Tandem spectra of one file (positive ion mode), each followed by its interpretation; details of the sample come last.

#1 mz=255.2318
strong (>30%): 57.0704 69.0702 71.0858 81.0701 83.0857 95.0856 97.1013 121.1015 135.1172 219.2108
The ion is C16H31O2+. Confidence 1.00. Retention 5.1 min.
Peaks: 57.0704 C4H9+ loss of C12H22O2 | 69.0702 C5H9+ loss of C11H22O2 | 71.0858 C5H11+ loss of C11H20O2 | 81.0701 C6H9+ loss of C10H22O2 | 83.0857 C6H11+ loss of C10H20O2 | 95.0856 C7H11+ loss of C9H20O2 | 97.1013 C7H13+ loss of C9H18O2 | 121.1015 C9H13+ loss of C7H18O2 | 135.1172 C10H15+ loss of C6H16O2 | 219.2108 C16H27+ loss of 2 H2O

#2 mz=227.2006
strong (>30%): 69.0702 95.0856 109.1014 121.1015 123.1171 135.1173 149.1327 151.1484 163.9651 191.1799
C14H27O2+; most likely C14H26O2 as [M+H]+. No structure assigned. Confidence 0.92. Retention 4.8 min.
Peaks: 69.0702 C5H9+ loss of C9H18O2 | 95.0856 C7H11+ loss of C7H16O2 | 109.1014 C8H13+ loss of C6H14O2 | 121.1015 C9H13+ loss of C5H14O2 | 123.1171 C9H15+ loss of C5H12O2 | 149.1327 C11H17+ loss of C3H10O2 | 151.1484 C11H19+ loss of C3H8O2 | 191.1799 C14H23+ loss of 2 H2O

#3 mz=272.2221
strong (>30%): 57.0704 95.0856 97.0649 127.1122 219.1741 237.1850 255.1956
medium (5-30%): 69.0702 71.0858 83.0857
The ion is C15H30NO3+. Confidence 1.00. Retention 5.1 min.
Peaks: 57.0704 C4H9+ | 69.0702 C5H9+ | 71.0858 C5H11+ | 83.0857 C6H11+ loss of C9H19NO3 | 95.0856 C7H11+ loss of C8H19NO3 | 97.0649 C6H9O+ loss of C9H21NO2 | 127.1122 C8H15O+ loss of C7H15NO2 | 219.1741 C15H23O+ loss of 2 H2O + NH3 | 237.1850 C15H25O2+ loss of H2O + NH3 | 255.1956 C15H27O3+ loss of NH3

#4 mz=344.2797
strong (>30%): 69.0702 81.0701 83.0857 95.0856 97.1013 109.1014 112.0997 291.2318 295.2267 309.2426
C19H38NO4+; most likely C19H34O4 as [M+NH4]+. No structure assigned. Confidence 0.98. Retention 5.0 min.
Peaks: 69.0702 C5H9+ | 81.0701 C6H9+ | 83.0857 C6H11+ | 95.0856 C7H11+ | 97.1013 C7H13+ | 109.1014 C8H13+ | 291.2318 C19H31O2+ loss of 2 H2O + NH3 | 295.2267 C18H31O3+ loss of CH7NO | 309.2426 C19H33O3+ loss of H2O + NH3

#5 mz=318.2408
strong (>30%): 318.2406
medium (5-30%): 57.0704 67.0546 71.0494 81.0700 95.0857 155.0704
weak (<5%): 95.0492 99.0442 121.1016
The ion is C18H33NNaO2+. This ion alone may not settle the call. Confidence 0.95. Retention 5.2 min.
Peaks: 57.0704 C4H9+ | 67.0546 C5H7+ | 71.0494 C4H7O+ | 81.0700 C6H9+ | 95.0492 C6H7O+ | 95.0857 C7H11+ | 99.0442 C5H7O2+ | 121.1016 C9H13+ loss of C9H20NNaO2 | 318.2406 C18H33NNaO2+ (precursor)

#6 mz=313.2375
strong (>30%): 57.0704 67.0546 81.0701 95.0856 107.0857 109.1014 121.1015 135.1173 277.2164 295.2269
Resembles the [M+H]+ spectrum of FA 18:2;O (m/z 297.2424); the precursor differs by +O. That gives C18H32O4 ([M+H]+). The formula is firmer than the structure. Retention 4.9 min.
Peaks: 57.0704 C4H9+ | 67.0546 C5H7+ | 81.0701 C6H9+ | 95.0856 C7H11+ | 107.0857 C8H11+ | 109.1014 C8H13+ | 121.1015 C9H13+ loss of C9H20O4 | 135.1173 C10H15+ loss of C8H18O4 | 277.2164 C18H29O2+ loss of 2 H2O | 295.2269 C18H31O3+ loss of H2O

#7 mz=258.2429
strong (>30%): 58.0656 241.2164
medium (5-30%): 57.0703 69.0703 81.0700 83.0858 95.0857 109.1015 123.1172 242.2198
The ion is C15H32NO2+. Confidence 1.00. Retention 5.2 min.
Peaks: 57.0703 C4H9+ | 58.0656 C3H8N+ | 69.0703 C5H9+ loss of C10H23NO2 | 81.0700 C6H9+ loss of C9H23NO2 | 83.0858 C6H11+ loss of C9H21NO2 | 95.0857 C7H11+ loss of C8H21NO2 | 109.1015 C8H13+ loss of C7H19NO2 | 123.1172 C9H15+ loss of C6H17NO2 | 241.2164 C15H29O2+ loss of NH3

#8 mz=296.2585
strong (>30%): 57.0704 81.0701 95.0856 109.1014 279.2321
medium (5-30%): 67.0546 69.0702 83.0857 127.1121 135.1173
The ion is C18H34NO2+. Confidence 1.00. Retention 5.1 min.
Peaks: 57.0704 C4H9+ | 67.0546 C5H7+ | 69.0702 C5H9+ | 81.0701 C6H9+ | 83.0857 C6H11+ | 95.0856 C7H11+ | 109.1014 C8H13+ loss of C10H21NO2 | 127.1121 C8H15O+ loss of C10H19NO | 135.1173 C10H15+ loss of C8H19NO2 | 279.2321 C18H31O2+ loss of NH3

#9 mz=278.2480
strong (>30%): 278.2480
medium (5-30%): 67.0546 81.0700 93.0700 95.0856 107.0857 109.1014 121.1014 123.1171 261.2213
The ion is C18H32NO+. Confidence 0.98. Retention 5.1 min.
Peaks: 67.0546 C5H7+ | 81.0700 C6H9+ loss of C12H23NO | 93.0700 C7H9+ loss of C11H23NO | 95.0856 C7H11+ loss of C11H21NO | 107.0857 C8H11+ loss of C10H21NO | 109.1014 C8H13+ loss of C10H19NO | 121.1014 C9H13+ loss of C9H19NO | 123.1171 C9H15+ loss of C9H17NO | 261.2213 C18H29O+ loss of NH3 | 278.2480 C18H32NO+ (precursor)

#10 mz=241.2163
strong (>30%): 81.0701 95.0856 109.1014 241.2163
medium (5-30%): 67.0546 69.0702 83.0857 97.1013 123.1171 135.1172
The ion is C15H29O2+. Confidence 0.99. Retention 5.2 min.
Peaks: 67.0546 C5H7+ loss of C10H22O2 | 69.0702 C5H9+ loss of C10H20O2 | 81.0701 C6H9+ loss of C9H20O2 | 83.0857 C6H11+ loss of C9H18O2 | 95.0856 C7H11+ loss of C8H18O2 | 97.1013 C7H13+ loss of C8H16O2 | 109.1014 C8H13+ loss of C7H16O2 | 123.1171 C9H15+ loss of C6H14O2 | 241.2163 C15H29O2+ (precursor)

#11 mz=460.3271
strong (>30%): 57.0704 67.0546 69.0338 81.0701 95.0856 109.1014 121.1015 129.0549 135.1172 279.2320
C24H46NO7+; most likely C24H42O7 as [M+NH4]+. No structure assigned. Confidence 0.98. Retention 5.1 min.
Peaks: 57.0704 C4H9+ | 67.0546 C5H7+ | 69.0338 C4H5O+ | 81.0701 C6H9+ | 95.0856 C7H11+ | 109.1014 C8H13+ | 121.1015 C9H13+ | 129.0549 C6H9O3+ | 135.1172 C10H15+ | 279.2320 C18H31O2+ loss of C6H15NO5

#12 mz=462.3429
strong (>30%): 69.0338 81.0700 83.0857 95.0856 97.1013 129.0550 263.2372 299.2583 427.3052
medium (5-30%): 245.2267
C24H48NO7+; most likely C24H44O7 as [M+NH4]+. No structure assigned. Confidence 0.99. Retention 5.1 min.
Candidates for C24H44O7 [M+NH4]+, with the chance of each: 0.06 9-(5-carboxypentanoyloxy)-10-hydroxyoctadecanoic acid, CCCCCCCCC(O)C(CCCCCCCC(=O)O)OC(=O)CCCCC(=O)O | 0.04 CCCCCCCCC1OC1CCCCCCCC(=O)OCC(O)C1OCC(O)C1O (in silico) | 0.03 CCCCCCCCC1OC1CCCCCCCC(=O)OC(CO)C1OCC(O)C1O (in silico) | 0.87 not listed
Peaks: 69.0338 C4H5O+ | 81.0700 C6H9+ | 83.0857 C6H11+ | 95.0856 C7H11+ | 97.1013 C7H13+ | 129.0550 C6H9O3+ | 245.2267 C18H29+ | 299.2583 C18H35O3+ loss of C6H13NO4 | 427.3052 C24H43O6+ loss of H2O + NH3

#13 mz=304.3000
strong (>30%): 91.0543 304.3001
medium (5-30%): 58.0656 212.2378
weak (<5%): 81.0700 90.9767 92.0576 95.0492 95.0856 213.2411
[M]+ of C21H38N: Benzododecinium, CCCCCCCCCCCC[N+](C)(C)Cc1ccccc1, or an isomer much like it. Class: Benzene and substituted derivatives. Confidence 0.94. Retention 5.2 min.
Candidates for C21H38N [M]+, with the chance of each: 0.94 Benzododecinium, CCCCCCCCCCCC[N+](C)(C)Cc1ccccc1 | 0.06 not listed
Peaks: 58.0656 C3H8N+ | 91.0543 C7H7+ | 95.0856 C7H11+ | 212.2378 C14H30N+ loss of C7H8 | 304.3001 C21H38N+ (precursor)

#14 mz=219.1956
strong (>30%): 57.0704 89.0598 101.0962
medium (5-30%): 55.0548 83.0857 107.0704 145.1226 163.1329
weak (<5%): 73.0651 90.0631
The ion is C12H27O3+. Confidence 1.00. Retention 4.9 min.
Peaks: 55.0548 C4H7+ loss of C8H20O3 | 57.0704 C4H9+ loss of C8H18O3 | 83.0857 C6H11+ loss of C6H16O3 | 101.0962 C6H13O+ loss of C6H14O2 | 107.0704 C4H11O3+ loss of C8H16 | 145.1226 C8H17O2+ loss of C4H10O | 163.1329 C8H19O3+ loss of C4H8

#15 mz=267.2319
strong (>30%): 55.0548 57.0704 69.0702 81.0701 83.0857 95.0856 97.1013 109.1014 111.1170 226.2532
The ion is C17H31O2+. Confidence 1.00. Retention 4.7 min.
Peaks: 55.0548 C4H7+ | 57.0704 C4H9+ | 69.0702 C5H9+ loss of C12H22O2 | 81.0701 C6H9+ loss of C11H22O2 | 83.0857 C6H11+ loss of C11H20O2 | 95.0856 C7H11+ loss of C10H20O2 | 97.1013 C7H13+ loss of C10H18O2 | 109.1014 C8H13+ loss of C9H18O2 | 111.1170 C8H15+ loss of C9H16O2

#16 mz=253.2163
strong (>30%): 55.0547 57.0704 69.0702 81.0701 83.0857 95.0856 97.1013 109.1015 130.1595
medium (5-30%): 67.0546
The ion is C16H29O2+. Confidence 1.00. Retention 5.2 min.
Peaks: 55.0547 C4H7+ loss of C12H22O2 | 57.0704 C4H9+ loss of C12H20O2 | 67.0546 C5H7+ loss of C11H22O2 | 69.0702 C5H9+ loss of C11H20O2 | 81.0701 C6H9+ loss of C10H20O2 | 83.0857 C6H11+ loss of C10H18O2 | 95.0856 C7H11+ loss of C9H18O2 | 97.1013 C7H13+ loss of C9H16O2 | 109.1015 C8H13+ loss of C8H16O2

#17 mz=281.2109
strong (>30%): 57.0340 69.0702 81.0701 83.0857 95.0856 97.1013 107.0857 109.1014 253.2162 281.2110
The ion is C17H29O3+. Confidence 1.00. Retention 4.8 min.
Peaks: 57.0340 C3H5O+ | 69.0702 C5H9+ | 81.0701 C6H9+ | 83.0857 C6H11+ loss of C11H18O3 | 95.0856 C7H11+ loss of C10H18O3 | 97.1013 C7H13+ loss of C10H16O3 | 107.0857 C8H11+ loss of C9H18O3 | 109.1014 C8H13+ loss of C9H16O3 | 253.2162 C16H29O2+ loss of CO | 281.2110 C17H29O3+ (precursor)

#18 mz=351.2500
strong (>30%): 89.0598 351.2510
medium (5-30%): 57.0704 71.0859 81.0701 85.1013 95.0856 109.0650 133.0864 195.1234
C19H36NaO4+; most likely C19H36O4 as [M+Na]+. No structure assigned. Confidence 0.92. Retention 5.2 min.
Peaks: 57.0704 C4H9+ | 71.0859 C5H11+ | 81.0701 C6H9+ | 85.1013 C6H13+ | 95.0856 C7H11+ | 109.0650 C7H9O+ | 351.2510 C19H36NaO4+ (precursor)

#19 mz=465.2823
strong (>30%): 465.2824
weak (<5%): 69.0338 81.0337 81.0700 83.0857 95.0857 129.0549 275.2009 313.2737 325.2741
C24H42NaO7+; most likely C24H42O7 as [M+Na]+. No structure assigned. This ion alone may not settle the call. Confidence 0.91. Retention 5.1 min.
Peaks: 69.0338 C4H5O+ | 81.0337 C5H5O+ | 81.0700 C6H9+ | 83.0857 C6H11+ | 95.0857 C7H11+ | 129.0549 C6H9O3+ | 275.2009 C18H27O2+ loss of C6H15NaO5 | 313.2737 C19H37O3+ loss of C5H5NaO4 | 325.2741 C20H37O3+ loss of C4H5NaO4 | 465.2824 C24H42NaO7+ (precursor)

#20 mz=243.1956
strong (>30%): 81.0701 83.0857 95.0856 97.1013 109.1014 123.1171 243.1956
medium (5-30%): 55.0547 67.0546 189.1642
Level 3: related to FA 18:2;O, with -C4H6 (-54.0470 Da). Formula C14H26O3, [M+H]+. The formula is firmer than the structure. Retention 4.8 min.
Peaks: 55.0547 C4H7+ loss of C10H20O3 | 67.0546 C5H7+ loss of C9H20O3 | 81.0701 C6H9+ loss of C8H18O3 | 83.0857 C6H11+ loss of C8H16O3 | 95.0856 C7H11+ loss of C7H16O3 | 97.1013 C7H13+ loss of C7H14O3 | 109.1014 C8H13+ loss of C6H14O3 | 123.1171 C9H15+ loss of C5H12O3 | 189.1642 C14H21+ loss of 3 H2O | 243.1956 C14H27O3+ (precursor)

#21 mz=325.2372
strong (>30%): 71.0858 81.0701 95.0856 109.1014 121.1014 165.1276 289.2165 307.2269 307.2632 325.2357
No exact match. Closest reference: FA 18:2;O ([M+H-H2O]+ 279.2319), shifted by +46.0055 (+CH2O2). That gives C19H33O4+. The scaffold is a hypothesis. Retention 5.1 min.
Peaks: 71.0858 C5H11+ | 81.0701 C6H9+ | 95.0856 C7H11+ | 109.1014 C8H13+ | 121.1014 C9H13+ | 165.1276 C11H17O+ loss of C8H16O3 | 289.2165 C19H29O2+ loss of 2 H2O | 307.2269 C19H31O3+ loss of H2O | 325.2357 C19H33O4+ (precursor)

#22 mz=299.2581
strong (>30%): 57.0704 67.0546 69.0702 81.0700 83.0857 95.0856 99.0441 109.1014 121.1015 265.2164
The ion is C18H35O3+. Confidence 1.00. Retention 5.1 min.
Peaks: 57.0704 C4H9+ | 67.0546 C5H7+ | 69.0702 C5H9+ | 81.0700 C6H9+ | 83.0857 C6H11+ | 95.0856 C7H11+ | 99.0441 C5H7O2+ | 109.1014 C8H13+ loss of C10H22O3 | 121.1015 C9H13+ loss of C9H22O3 | 265.2164 C17H29O2+ loss of CH6O

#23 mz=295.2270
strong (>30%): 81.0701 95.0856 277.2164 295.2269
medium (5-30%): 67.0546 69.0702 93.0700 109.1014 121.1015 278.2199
The ion is C18H31O3+. Confidence 1.00. Retention 5.0 min.
Peaks: 67.0546 C5H7+ | 69.0702 C5H9+ | 81.0701 C6H9+ | 93.0700 C7H9+ | 95.0856 C7H11+ | 109.1014 C8H13+ loss of C10H18O3 | 121.1015 C9H13+ loss of C9H18O3 | 277.2164 C18H29O2+ loss of H2O | 295.2269 C18H31O3+ (precursor)

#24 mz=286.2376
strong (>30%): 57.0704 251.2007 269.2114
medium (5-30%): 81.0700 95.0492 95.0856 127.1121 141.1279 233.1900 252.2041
The ion is C16H32NO3+. Confidence 1.00. Retention 5.2 min.
Peaks: 57.0704 C4H9+ | 81.0700 C6H9+ | 95.0492 C6H7O+ loss of C10H25NO2 | 95.0856 C7H11+ loss of C9H21NO3 | 127.1121 C8H15O+ loss of C8H17NO2 | 141.1279 C9H17O+ loss of C7H15NO2 | 233.1900 C16H25O+ loss of 2 H2O + NH3 | 251.2007 C16H27O2+ loss of H2O + NH3 | 269.2114 C16H29O3+ loss of NH3

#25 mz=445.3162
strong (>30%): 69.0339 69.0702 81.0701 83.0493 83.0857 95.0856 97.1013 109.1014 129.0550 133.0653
The ion is C24H45O7+. Confidence 0.91. Retention 5.1 min.
Peaks: 69.0339 C4H5O+ | 69.0702 C5H9+ | 81.0701 C6H9+ | 83.0493 C5H7O+ | 83.0857 C6H11+ | 95.0856 C7H11+ | 97.1013 C7H13+ | 109.1014 C8H13+ | 129.0550 C6H9O3+ | 133.0653 C9H9O+

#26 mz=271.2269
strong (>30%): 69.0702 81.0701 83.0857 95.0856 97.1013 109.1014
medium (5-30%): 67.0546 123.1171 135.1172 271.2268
The ion is C16H31O3+. Confidence 1.00. Retention 5.1 min.
Peaks: 67.0546 C5H7+ | 69.0702 C5H9+ | 81.0701 C6H9+ loss of C10H22O3 | 83.0857 C6H11+ loss of C10H20O3 | 95.0856 C7H11+ loss of C9H20O3 | 97.1013 C7H13+ loss of C9H18O3 | 109.1014 C8H13+ loss of C8H18O3 | 123.1171 C9H15+ loss of C7H16O3 | 135.1172 C10H15+ loss of C6H16O3 | 271.2268 C16H31O3+ (precursor)

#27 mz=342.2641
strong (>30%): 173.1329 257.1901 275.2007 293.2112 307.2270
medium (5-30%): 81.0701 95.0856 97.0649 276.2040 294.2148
The ion is C19H36NO4+. Confidence 1.00. Retention 5.1 min.
Peaks: 81.0701 C6H9+ | 95.0856 C7H11+ | 97.0649 C6H9O+ | 173.1329 C13H17+ loss of C6H19NO4 | 257.1901 C18H25O+ loss of CH11NO3 | 275.2007 C18H27O2+ loss of CH9NO2 | 293.2112 C18H29O3+ loss of CH7NO | 307.2270 C19H31O3+ loss of H2O + NH3

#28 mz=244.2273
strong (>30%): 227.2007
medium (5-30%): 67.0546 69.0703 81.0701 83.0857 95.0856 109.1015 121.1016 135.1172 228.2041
C14H30NO2+; most likely C14H26O2 as [M+NH4]+. No structure assigned. Confidence 0.91. Retention 5.0 min.
Peaks: 67.0546 C5H7+ loss of C9H23NO2 | 69.0703 C5H9+ loss of C9H21NO2 | 81.0701 C6H9+ loss of C8H21NO2 | 83.0857 C6H11+ loss of C8H19NO2 | 95.0856 C7H11+ loss of C7H19NO2 | 109.1015 C8H13+ loss of C6H17NO2 | 121.1016 C9H13+ loss of C5H17NO2 | 227.2007 C14H27O2+ loss of NH3

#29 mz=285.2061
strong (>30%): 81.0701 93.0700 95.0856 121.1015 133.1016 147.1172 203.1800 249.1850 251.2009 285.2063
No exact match. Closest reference: Neodihydroprotolichesterinic acid, CC1C(=O)OC(CCCCCCCCCC(C)(C)C)C1C(=O)O ([M+H]+ 327.2530), shifted by -42.0470 (-C3H6). Likely C16H28O4, observed as [M+H]+. Treat the relationship as a lead only. Retention 4.8 min.
Peaks: 81.0701 C6H9+ | 93.0700 C7H9+ loss of C9H20O4 | 95.0856 C7H11+ loss of C9H18O4 | 121.1015 C9H13+ loss of C7H16O4 | 133.1016 C10H13+ loss of C6H16O4 | 147.1172 C11H15+ loss of C5H14O4 | 203.1800 C15H23+ loss of CH6O4 | 249.1850 C16H25O2+ loss of 2 H2O | 285.2063 C16H29O4+ (precursor)

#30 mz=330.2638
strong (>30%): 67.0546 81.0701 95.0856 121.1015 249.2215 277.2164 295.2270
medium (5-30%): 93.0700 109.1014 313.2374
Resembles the [M+NH4]+ spectrum of Protolichesterinic acid (C=C1C(=O)OC(CCCCCCCCCCCCC)C1C(=O)O, m/z 342.2639); the precursor differs by -C. Ion C18H36NO4+, neutral C18H32O4. Treat the relationship as a lead only. Retention 5.2 min.
Peaks: 67.0546 C5H7+ | 81.0701 C6H9+ | 93.0700 C7H9+ | 95.0856 C7H11+ | 109.1014 C8H13+ | 121.1015 C9H13+ | 249.2215 C17H29O+ loss of CH7NO3 | 277.2164 C18H29O2+ loss of 2 H2O + NH3 | 295.2270 C18H31O3+ loss of H2O + NH3 | 313.2374 C18H33O4+ loss of NH3

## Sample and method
Organism or sample type: Mus musculus
MS platform: Q Exactive
Sample: material: blood plasma; time: 10 weeks
Dataset: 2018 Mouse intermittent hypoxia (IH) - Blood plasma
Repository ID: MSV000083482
